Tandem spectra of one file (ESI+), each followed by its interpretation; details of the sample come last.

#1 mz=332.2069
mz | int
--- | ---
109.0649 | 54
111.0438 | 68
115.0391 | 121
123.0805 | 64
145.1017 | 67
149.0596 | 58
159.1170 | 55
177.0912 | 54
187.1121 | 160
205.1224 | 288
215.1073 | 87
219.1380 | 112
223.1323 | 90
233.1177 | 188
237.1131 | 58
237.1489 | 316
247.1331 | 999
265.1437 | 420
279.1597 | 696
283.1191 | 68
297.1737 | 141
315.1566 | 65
Assigned ions: 279.1597 C16H23O4+, 265.1437 C15H21O4+, 247.1331 C15H19O3+, 237.1489 C14H21O3+, 233.1177 C14H17O3+, 205.1224 C13H17O2+. Likely formula C16H26O6 ([M+NH4]+, ion C16H30NO6+). Elutes at 7.6 min.

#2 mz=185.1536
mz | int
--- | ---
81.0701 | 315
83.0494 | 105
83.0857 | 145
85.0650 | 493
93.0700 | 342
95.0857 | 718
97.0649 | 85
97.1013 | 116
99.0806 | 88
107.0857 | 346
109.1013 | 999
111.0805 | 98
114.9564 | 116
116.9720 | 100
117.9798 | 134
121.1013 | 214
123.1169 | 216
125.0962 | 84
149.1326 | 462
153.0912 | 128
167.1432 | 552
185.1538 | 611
Likely formula C11H20O2 ([M+H]+, ion C11H21O2+). Elutes at 7.6 min.

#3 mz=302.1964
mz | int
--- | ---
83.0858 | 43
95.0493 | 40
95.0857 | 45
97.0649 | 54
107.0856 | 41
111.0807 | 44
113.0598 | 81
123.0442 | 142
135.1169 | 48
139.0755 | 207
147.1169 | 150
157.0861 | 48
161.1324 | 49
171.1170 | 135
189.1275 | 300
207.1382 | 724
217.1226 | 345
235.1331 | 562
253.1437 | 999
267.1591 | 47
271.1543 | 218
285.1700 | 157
Composition C15H28NO5+; not identified further. Elutes at 7.6 min.

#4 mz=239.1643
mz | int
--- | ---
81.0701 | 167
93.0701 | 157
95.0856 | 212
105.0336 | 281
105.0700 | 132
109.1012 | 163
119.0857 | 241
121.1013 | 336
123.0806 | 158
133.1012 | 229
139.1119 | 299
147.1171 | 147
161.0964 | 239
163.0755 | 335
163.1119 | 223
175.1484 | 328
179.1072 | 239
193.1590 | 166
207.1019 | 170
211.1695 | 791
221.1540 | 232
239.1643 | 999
Composition C14H23O3+; not identified further. Elutes at 7.6 min.

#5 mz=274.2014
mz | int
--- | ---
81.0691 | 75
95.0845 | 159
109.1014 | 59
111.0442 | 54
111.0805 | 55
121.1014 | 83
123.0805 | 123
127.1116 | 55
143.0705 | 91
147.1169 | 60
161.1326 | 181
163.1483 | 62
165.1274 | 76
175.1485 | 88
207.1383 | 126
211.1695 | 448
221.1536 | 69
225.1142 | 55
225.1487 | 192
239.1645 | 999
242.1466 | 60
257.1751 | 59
Likely formula C14H24O4 ([M+NH4]+, ion C14H28NO4+). Elutes at 7.6 min.

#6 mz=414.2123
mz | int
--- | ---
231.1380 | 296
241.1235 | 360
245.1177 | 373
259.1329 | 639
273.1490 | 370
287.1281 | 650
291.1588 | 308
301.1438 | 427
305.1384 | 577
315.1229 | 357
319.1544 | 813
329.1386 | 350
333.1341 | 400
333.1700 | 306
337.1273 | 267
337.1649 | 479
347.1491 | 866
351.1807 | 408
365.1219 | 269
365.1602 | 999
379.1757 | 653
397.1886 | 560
Likely formula C20H28O8 ([M+NH4]+, ion C20H32NO8+). Elutes at 7.6 min.

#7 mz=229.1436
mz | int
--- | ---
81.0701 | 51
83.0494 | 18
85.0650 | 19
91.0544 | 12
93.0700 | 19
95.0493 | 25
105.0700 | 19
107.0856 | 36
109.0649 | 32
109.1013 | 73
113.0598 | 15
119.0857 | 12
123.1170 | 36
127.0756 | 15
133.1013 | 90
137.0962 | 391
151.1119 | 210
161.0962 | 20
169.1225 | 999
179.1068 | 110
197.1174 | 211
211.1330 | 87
Likely formula C12H20O4 ([M+H]+, ion C12H21O4+). Elutes at 7.6 min.

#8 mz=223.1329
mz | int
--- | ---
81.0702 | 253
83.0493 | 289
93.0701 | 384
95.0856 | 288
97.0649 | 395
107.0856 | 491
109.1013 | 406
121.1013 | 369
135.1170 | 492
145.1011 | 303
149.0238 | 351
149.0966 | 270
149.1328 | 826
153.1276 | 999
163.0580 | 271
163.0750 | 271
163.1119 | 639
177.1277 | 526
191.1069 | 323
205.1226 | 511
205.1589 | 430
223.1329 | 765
Composition C13H19O3+; not identified further. Elutes at 7.6 min.

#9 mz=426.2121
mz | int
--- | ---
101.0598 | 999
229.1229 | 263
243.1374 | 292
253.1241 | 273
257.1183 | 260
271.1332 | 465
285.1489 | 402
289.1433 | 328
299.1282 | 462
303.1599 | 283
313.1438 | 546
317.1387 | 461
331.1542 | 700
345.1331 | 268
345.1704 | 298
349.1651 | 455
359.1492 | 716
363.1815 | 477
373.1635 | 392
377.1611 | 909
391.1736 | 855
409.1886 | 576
Fragments: 363.1815 C20H27O6+, 359.1492 C20H23O6+, 331.1542 C19H23O5+, 313.1438 C19H21O4+, 299.1282 C18H19O4+, 101.0598 C5H9O2+. Likely formula C21H28O8 ([M+NH4]+, ion C21H32NO8+). Elutes at 7.6 min.

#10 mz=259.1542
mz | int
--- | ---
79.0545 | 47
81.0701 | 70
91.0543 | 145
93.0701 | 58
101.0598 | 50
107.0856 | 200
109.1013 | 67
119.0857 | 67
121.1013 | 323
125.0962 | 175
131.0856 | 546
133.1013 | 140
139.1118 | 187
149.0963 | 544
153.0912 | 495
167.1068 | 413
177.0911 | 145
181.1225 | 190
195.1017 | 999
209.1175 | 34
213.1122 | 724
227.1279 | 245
Likely formula C13H22O5 ([M+H]+, ion C13H23O5+). Elutes at 7.6 min.
Candidates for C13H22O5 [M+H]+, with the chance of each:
- dimethyl 4-oxoundecanedioate, COC(=O)CCCCCCC(=O)CCC(=O)OC 0.13
- other 0.87

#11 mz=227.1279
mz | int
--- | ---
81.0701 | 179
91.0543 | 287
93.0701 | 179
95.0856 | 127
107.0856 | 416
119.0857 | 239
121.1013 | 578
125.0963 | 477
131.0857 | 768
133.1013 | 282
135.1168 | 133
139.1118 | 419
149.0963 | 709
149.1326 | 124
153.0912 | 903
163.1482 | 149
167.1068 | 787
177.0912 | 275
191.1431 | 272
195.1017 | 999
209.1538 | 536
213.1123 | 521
Composition C12H19O4+; not identified further. May be an in-source fragment of scan 10. Elutes at 7.6 min.

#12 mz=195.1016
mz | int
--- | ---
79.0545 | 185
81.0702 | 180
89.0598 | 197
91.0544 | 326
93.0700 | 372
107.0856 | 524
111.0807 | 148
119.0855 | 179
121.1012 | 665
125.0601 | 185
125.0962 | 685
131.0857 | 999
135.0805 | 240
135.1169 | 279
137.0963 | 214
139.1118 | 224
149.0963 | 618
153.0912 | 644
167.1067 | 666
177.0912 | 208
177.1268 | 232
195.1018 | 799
Composition C11H15O3+; not identified further. Elutes at 7.6 min.

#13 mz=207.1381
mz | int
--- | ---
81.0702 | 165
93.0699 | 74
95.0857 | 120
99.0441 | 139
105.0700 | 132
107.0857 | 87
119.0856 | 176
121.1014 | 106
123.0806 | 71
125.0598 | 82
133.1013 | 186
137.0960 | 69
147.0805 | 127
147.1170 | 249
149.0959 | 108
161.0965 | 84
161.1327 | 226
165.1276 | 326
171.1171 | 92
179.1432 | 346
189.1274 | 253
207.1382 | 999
Composition C13H19O2+; not identified further. Elutes at 7.6 min.

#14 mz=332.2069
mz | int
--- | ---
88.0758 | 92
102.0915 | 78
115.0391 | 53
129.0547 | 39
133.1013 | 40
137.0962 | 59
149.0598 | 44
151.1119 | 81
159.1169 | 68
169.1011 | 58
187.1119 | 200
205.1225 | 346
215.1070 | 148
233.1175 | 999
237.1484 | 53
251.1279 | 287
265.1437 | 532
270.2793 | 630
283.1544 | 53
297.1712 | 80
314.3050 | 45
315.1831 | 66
Fragments: 265.1437 C15H21O4+, 251.1279 C14H19O4+, 233.1175 C14H17O3+, 215.1070 C14H15O2+, 205.1225 C13H17O2+, 187.1119 C13H15O+. Likely formula C16H26O6 ([M+NH4]+, ion C16H30NO6+). Elutes at 7.7 min.

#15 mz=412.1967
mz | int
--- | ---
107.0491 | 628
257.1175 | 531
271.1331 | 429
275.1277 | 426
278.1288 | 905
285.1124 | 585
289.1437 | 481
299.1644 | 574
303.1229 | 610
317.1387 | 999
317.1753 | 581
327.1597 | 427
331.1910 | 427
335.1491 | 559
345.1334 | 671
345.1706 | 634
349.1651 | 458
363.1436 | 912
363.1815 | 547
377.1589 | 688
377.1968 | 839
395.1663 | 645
Likely formula C20H26O8 ([M+NH4]+, ion C20H30NO8+). Elutes at 7.7 min.

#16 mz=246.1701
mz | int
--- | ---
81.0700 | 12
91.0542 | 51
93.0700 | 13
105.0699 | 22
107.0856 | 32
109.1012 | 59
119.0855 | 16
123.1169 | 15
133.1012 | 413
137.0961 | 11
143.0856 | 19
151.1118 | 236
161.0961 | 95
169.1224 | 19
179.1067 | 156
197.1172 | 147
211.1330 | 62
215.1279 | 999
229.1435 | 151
Composition C12H24NO4+; not identified further. Elutes at 7.7 min.

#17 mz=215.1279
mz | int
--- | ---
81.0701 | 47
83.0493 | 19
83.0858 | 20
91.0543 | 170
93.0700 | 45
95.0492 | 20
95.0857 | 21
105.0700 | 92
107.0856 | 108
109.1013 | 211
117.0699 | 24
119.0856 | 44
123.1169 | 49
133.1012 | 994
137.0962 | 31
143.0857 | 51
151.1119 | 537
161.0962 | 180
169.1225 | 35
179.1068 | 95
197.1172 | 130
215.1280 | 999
Fragment formulas: 161.0962 C11H13O+, 151.1119 C10H15O+, 133.1012 C10H13+, 109.1013 C8H13+. Composition C11H19O4+; not identified further. Elutes at 7.7 min.

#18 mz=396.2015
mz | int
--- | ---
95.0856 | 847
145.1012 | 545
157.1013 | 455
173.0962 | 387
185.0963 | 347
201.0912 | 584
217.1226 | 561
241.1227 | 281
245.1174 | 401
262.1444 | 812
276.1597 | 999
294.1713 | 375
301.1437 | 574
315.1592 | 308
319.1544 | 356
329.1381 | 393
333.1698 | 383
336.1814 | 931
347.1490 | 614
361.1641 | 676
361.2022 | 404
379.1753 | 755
Composition C20H30NO7+; not identified further. Elutes at 7.7 min.

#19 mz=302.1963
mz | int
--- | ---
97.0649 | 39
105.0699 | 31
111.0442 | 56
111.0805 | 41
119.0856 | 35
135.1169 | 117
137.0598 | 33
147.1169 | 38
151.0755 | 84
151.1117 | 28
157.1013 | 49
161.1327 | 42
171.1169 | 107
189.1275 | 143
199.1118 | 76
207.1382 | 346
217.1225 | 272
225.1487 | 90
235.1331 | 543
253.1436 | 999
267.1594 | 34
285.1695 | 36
Composition C15H28NO5+; not identified further. Elutes at 7.7 min.

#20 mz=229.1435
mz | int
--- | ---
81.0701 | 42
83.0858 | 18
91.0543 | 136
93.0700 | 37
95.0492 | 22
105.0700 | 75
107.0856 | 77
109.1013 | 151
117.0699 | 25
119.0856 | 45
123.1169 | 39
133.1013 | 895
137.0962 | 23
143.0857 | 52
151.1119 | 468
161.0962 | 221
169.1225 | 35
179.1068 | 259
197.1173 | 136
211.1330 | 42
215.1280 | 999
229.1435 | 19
Composition C12H21O4+; not identified further. Elutes at 7.7 min.

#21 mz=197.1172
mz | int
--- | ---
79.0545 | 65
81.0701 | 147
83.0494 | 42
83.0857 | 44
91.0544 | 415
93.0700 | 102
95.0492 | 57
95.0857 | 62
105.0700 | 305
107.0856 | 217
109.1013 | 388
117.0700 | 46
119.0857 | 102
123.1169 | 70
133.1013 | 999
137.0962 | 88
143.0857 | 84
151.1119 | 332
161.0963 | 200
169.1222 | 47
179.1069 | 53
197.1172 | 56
Fragments: 151.1119 C10H15O+, 133.1013 C10H13+, 109.1013 C8H13+, 91.0544 C7H7+. Composition C11H17O3+; not identified further. Elutes at 7.7 min.

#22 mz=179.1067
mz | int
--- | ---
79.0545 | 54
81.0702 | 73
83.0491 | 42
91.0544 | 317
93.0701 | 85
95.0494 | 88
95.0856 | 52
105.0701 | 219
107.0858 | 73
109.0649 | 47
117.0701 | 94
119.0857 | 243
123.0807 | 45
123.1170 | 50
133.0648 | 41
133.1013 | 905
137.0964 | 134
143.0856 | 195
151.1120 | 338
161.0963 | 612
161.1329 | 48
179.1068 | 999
Fragment formulas: 161.0963 C11H13O+, 151.1120 C10H15O+, 133.1013 C10H13+. Composition C11H15O2+; not identified further. Elutes at 7.7 min.

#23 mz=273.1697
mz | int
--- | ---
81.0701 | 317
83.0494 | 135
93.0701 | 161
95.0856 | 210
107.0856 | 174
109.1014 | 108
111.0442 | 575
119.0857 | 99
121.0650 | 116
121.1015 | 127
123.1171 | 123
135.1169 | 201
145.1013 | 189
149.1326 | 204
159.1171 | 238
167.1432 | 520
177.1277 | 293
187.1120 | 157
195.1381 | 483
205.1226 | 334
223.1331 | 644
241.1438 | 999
Likely formula C14H24O5 ([M+H]+, ion C14H25O5+). Elutes at 7.7 min.

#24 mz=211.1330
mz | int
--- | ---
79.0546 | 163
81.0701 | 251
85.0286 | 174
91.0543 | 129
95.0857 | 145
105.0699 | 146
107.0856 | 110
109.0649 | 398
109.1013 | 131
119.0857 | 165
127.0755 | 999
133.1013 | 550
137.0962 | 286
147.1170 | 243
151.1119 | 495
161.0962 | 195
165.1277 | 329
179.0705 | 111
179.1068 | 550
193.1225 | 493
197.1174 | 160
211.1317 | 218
Assigned ions: 193.1225 C12H17O2+, 179.1068 C11H15O2+, 151.1119 C10H15O+, 133.1013 C10H13+, 127.0755 C7H11O2+, 109.0649 C7H9O+. Composition C12H19O3+; not identified further. Elutes at 7.7 min.

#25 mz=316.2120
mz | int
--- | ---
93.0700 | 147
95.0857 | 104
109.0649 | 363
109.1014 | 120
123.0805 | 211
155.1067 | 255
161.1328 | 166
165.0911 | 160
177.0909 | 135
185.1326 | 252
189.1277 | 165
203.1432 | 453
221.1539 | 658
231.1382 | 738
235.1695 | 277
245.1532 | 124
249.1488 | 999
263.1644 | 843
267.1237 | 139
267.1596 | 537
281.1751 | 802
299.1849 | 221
Composition C16H30NO5+; not identified further. Elutes at 7.8 min.

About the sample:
Source given for the study: environmental samples
Material: algae extract 5% in marine DOM
Extract: PPL solid-phase extraction
Method: laboratory 1
Dataset: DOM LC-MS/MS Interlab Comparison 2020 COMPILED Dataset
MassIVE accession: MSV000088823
